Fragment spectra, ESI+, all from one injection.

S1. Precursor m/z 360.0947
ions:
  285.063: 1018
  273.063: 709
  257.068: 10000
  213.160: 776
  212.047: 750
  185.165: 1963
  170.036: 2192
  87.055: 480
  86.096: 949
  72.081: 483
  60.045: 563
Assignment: C14H19ClN3O6+; most likely C14H18ClN3O6 as [M+H]+. No structure assigned. Class: Carboxylic acids and derivatives. (p = 0.99). RT = 464 s.
Annotated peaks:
- 60.045: C2H6NO+
- 72.081: C4H10N+
- 86.096: C5H12N+
- 87.055: C3H7N2O+
- 170.036: C8H9ClNO+
- 212.047: C10H11ClNO2+
- 257.068: C11H14ClN2O3+
- 273.063: C11H14ClN2O4+ loss of C3H5NO2
- 285.063: C12H14ClN2O4+ loss of C2H5NO2
Chance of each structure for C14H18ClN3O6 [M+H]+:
- NC(CO)C(=O)NC(Cc1ccc(O)c(Cl)c1)C(=O)NCC(=O)O (in silico): 20%
- other: 80%

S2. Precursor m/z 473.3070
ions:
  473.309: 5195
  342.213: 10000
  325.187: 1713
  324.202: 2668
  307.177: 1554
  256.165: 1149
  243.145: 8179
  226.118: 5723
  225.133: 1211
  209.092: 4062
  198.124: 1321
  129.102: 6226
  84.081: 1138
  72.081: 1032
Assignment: C21H41N6O6+; most likely C21H40N6O6 as [M+H]+. No structure assigned. (p = 0.98). RT = 464 s.
Annotated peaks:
- 72.081: C4H10N+
- 84.081: C5H10N+
- 129.102: C6H13N2O+
- 198.124: C9H16N3O2+
- 209.092: C10H13N2O3+
- 226.118: C10H16N3O3+
- 243.145: C10H19N4O3+
- 256.165: C12H22N3O3+
- 307.177: C17H25NO4+•
- 324.202: C15H26N5O3+
- 325.187: C15H25N4O4+
- 342.213: C15H28N5O4+
- 473.309: C21H41N6O6+ (precursor)

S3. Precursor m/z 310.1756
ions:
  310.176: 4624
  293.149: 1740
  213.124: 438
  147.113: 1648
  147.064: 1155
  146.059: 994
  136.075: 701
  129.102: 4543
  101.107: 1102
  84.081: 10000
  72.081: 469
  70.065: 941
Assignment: The ion is C15H24N3O4+. Class: Carboxylic acids and derivatives. (p = 1.00). RT = 465 s.
Annotated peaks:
- 70.065: C4H8N+
- 72.081: C4H10N+
- 84.081: C5H10N+
- 101.107: C5H13N2+
- 129.102: C6H13N2O+
- 136.075: C8H10NO+
- 146.059: C9H8NO+
- 147.113: C6H15N2O2+
- 293.149: C15H21N2O4+ loss of NH3
- 310.176: C15H24N3O4+ (precursor)

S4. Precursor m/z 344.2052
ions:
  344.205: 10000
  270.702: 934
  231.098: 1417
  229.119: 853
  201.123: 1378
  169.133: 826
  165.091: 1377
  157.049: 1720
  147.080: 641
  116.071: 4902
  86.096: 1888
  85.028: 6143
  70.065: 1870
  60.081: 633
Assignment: [M+H]+ of CAR 10:2;O2, C17H29NO6 (rule-based lipid annotation). RT = 466 s.
Annotated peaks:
- 60.081: C3H10N+
- 70.065: C4H8N+
- 85.028: C4H5O2+
- 86.096: C5H12N+
- 116.071: C5H10NO2+
- 147.080: C10H11O+
- 157.049: C7H9O4+
- 165.091: C10H13O2+
- 344.205: C17H30NO6+ (precursor)

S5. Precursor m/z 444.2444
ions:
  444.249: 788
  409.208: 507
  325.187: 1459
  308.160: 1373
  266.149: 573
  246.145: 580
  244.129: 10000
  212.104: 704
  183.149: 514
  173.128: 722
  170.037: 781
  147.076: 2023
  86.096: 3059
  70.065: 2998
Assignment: C19H34N5O7+; most likely C19H33N5O7 as [M+H]+. No structure assigned. (p = 0.98). RT = 468 s.
Annotated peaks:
- 70.065: C4H8N+
- 86.096: C5H12N+
- 147.076: C5H11N2O3+
- 173.128: C8H17N2O2+
- 183.149: C10H19N2O+
- 244.129: C10H18N3O4+
- 246.145: C10H20N3O4+
- 266.149: C13H20N3O3+
- 308.160: C15H22N3O4+
- 325.187: C15H25N4O4+
- 409.208: C19H29N4O6+ loss of H2O + NH3
- 444.249: C19H34N5O7+ (precursor)

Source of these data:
Source: Homo sapiens
Run details: material: vaginal fluid; method: LC-MS/MS positive, data-dependent MS2 setting IE2
Title: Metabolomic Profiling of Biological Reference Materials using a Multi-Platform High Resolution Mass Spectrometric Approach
